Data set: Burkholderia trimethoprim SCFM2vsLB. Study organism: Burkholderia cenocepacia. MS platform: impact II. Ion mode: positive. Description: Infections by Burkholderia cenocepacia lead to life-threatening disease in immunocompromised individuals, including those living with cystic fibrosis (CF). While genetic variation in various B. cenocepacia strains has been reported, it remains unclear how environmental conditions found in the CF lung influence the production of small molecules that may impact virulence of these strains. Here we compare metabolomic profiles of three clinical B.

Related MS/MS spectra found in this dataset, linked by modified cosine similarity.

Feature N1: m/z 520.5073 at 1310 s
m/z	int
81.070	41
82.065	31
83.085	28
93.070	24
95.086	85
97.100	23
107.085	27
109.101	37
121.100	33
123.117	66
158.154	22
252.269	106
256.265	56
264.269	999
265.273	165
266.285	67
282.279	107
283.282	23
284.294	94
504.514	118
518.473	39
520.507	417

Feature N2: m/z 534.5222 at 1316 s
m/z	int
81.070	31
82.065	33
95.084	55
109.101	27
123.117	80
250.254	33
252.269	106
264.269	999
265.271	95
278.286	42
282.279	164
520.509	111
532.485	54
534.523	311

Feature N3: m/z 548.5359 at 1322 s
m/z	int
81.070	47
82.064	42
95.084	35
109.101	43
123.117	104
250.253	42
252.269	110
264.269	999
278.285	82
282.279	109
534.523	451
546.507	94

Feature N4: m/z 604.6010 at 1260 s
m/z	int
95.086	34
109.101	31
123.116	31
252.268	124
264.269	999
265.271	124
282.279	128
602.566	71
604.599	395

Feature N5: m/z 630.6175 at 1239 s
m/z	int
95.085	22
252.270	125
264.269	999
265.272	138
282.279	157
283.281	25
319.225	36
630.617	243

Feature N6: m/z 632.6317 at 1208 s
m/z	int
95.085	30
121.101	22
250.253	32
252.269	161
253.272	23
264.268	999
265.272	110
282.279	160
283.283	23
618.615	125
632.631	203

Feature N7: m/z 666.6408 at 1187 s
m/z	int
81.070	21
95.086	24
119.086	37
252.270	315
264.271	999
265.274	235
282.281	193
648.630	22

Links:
N7 = N4 +C2H6O2 (62.040)
N4 = N2 +C5H10 (70.079)
N4 = N1 +C6H12 (84.094)
N4 = N3 +C4H8 (56.065)
N6 = N2 +C7H14 (98.110)
N6 = N5 +H2 (2.014)

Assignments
N7: C42H84NO4+; most likely C42H83NO4 as [M+H]+. No structure assigned.
N4: Ion formula C40H78NO2+; adduct and structure open.
N2: Ion formula C35H68NO2+; adduct and structure open. Likely class: Sphingolipids.
N1: Ion formula C34H66NO2+; adduct and structure open. Likely class: Sphingolipids.
N3: Lipid: Cer 18:1;O2/18:0 (C36H71NO3, [M+H-H2O]+).
N6: Ion formula C42H82NO2+; adduct and structure open. Likely class: Sphingolipids.
N5: Ion formula C42H80NO2+; adduct and structure open.
